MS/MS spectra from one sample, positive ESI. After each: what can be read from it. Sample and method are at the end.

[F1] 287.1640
major [>25%]: 287.164 [C18H23O3+ (precursor)] / 159.080 [C11H11O+]. moderate [5-25%]: 241.158 [C17H21O+ (loss of CH2O2)] / 269.155 / 269.189 / 100.076 / 264.040 / 187.009. minor [<5%]: 185.096 [C13H13O+] / 227.143 [C16H19O+ (loss of C2H4O2)] / 259.169 [C17H23O2+ (loss of CO)] / 269.116 / 245.151 / 241.121 [C16H17O2+ (loss of C2H6O)] / 177.067 / 241.193 / 227.106 [C15H15O2+ (loss of C3H8O)] / 189.127 [C13H17O+ (loss of C5H6O2)] / 229.159 [C16H21O+ (loss of C2H2O2)] / 223.148 [C17H19+ (loss of CH2O2 + H2O)] / 185.133 [C14H17+] / 171.080 [C12H11O+] / 227.180 / 161.095 / 123.081 / 146.938 / 203.105 / 81.070 / 97.065 / 154.908 / 204.938 / 68.887 / 70.070 / 69.082 / 54.940 / 71.069.
-> Composition C18H23O3+; not identified further. It comes off at 8.4 min.
Possible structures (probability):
Cc1ccc2c(c1)C(=O)CC1C(C)(C(=O)O)CCCC21C as [M+H]+ (0.07)
CC1(C(=O)O)CCCC2(C)c3cc(O)c(CO)cc3CCC12 as [M+H-H2O]+ (0.03)
something else (0.90)

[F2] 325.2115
major [>25%]: 325.211 [C17H29N2O4+ (precursor)] / 293.185 [C16H25N2O3+ (loss of CH4O)]. moderate [5-25%]: 295.201 [C16H27N2O3+ (loss of CH2O)] / 223.144 [C12H19N2O2+] / 138.127 [C9H16N+]. minor [<5%]: 182.117 [C10H16NO2+] / 144.102 [C7H14NO2+] / 269.185 [C14H25N2O3+ (loss of C3H4O)] / 255.170 [C13H23N2O3+ (loss of C4H6O)] / 209.128 [C11H17N2O2+] / 263.175 [C15H23N2O2+ (loss of C2H6O2)] / 265.191 / 297.216.
-> Composition C17H29N2O4+; not identified further. It comes off at 8.8 min.

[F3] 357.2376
major [>25%]: 325.211 [C17H29N2O4+ (loss of CH4O)]. moderate [5-25%]: 357.239 [C18H33N2O5+ (precursor)] / 255.170 [C13H23N2O3+]. minor [<5%]: 325.179 / 271.164 / 242.137.
-> Composition C18H33N2O5+; not identified further. It comes off at 8.8 min.

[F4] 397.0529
major [>25%]: 208.013 [C8H6ClF3N+ (piece *CCc1ncc(C(F)(F)F)cc1Cl)] / 173.020 [C8H4F3O+ (piece *C(=O)c1ccccc1C(F)(F)F)]. moderate [5-25%]: 397.052 [C16H12ClF6N2O+ (precursor)] / 170.041 [C8H6F2NO+] / 190.047 [C8H7F3NO+ (piece *NC(=O)c1ccccc1C(F)(F)F)] / 379.312.
-> Best structure, with high confidence: Fluopyram, O=C(NCCc1ncc(C(F)(F)F)cc1Cl)c1ccccc1C(F)(F)F (C16H11ClF6N2O, [M+H]+). Class: Benzene and substituted derivatives. It comes off at 8.6 min.
Possible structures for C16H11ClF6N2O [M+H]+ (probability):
Fluopyram, O=C(NCCc1ncc(C(F)(F)F)cc1Cl)c1ccccc1C(F)(F)F (0.94)
something else (0.06)

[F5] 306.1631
major [>25%]: 201.105 [C9H17N2OS+] / 116.052 [C5H10NS+] / 106.065 [C7H8N+]. moderate [5-25%]: 145.043 [C5H9N2OS+] / 57.070 [C4H9+ (piece *C(C)(C)C)] / 250.100 [C12H16N3OS+ (piece *N=C1SCN(c2ccccc2)C(=O)N1C(C)C)] / 208.053 / 306.162 [C16H24N3OS+ (precursor)] / 86.060 [C4H8NO+]. minor [<5%]: 142.122.
-> C16H23N3OS, seen as [M+H]+. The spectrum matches buprofezin, CC(C)N1C(=O)N(c2ccccc2)CSC1=NC(C)(C)C (MSI level 2). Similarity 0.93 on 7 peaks. It comes off at 8.8 min.

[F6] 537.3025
major [>25%]: 537.304 [C27H46NaO9+ (precursor)] / 519.291 [C27H44NaO8+ (loss of H2O)]. moderate [5-25%]: 321.202 [C17H30NaO4+] / 393.187 [C19H30NaO7+] / 429.260 [C24H38NaO5+] / 447.273 [C26H39O6+ (loss of CH7NaO3)]. minor [<5%]: 309.129 / 433.216 / 239.089 / 403.280.
-> Ion C27H46NaO9+, likely [M+Na]+ of C27H46O9; structure open. It comes off at 8.6 min.

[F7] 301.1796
major [>25%]: 301.180 [C19H25O3+ (precursor)] / 255.174 [C18H23O+ (loss of CH2O2)]. moderate [5-25%]: 131.085 [C10H11+] / 109.101 [C8H13+]. minor [<5%]: 283.169 [C19H23O2+ (loss of H2O)] / 191.071 [C11H11O3+] / 240.232 / 173.096 [C12H13O+] / 143.086 [C11H11+] / 211.148 [C16H19+ (loss of C3H6O3)] / 191.106 [C12H15O2+] / 241.122 [C16H17O2+ (loss of C3H8O)] / 237.164 / 159.080 / 241.157 / 259.169 / 185.096 / 239.179 / 177.091 / 189.091 / 117.070 / 265.158 / 197.133 / 147.080 / 95.086 / 213.164.
-> Composition C19H25O3+; not identified further. It comes off at 8.4 min.

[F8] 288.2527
major [>25%]: 106.086 [C4H12NO2+] / 88.075 [C4H10NO+] / 227.200 [C14H27O2+ (loss of C2H7NO)]. moderate [5-25%]: 288.255 [C16H34NO3+ (precursor)] / 270.241 [C16H32NO2+ (loss of H2O)]. minor [<5%]: 70.065 [C4H8N+] / 279.024.
-> C16H33NO3, seen as [M+H]+. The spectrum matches Lauryl diethanolamide, CCCCCCCCCCCC(=O)N(CCO)CCO (MSI level 2). Branching and double-bond position are not determined by this spectrum. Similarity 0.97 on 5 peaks. It comes off at 8.6 min.

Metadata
Source given for the study: environmental samples
Mass spectrometer: LTQ Orbitrap Elite
Run details: material: sea spray aerosol on filter
Project: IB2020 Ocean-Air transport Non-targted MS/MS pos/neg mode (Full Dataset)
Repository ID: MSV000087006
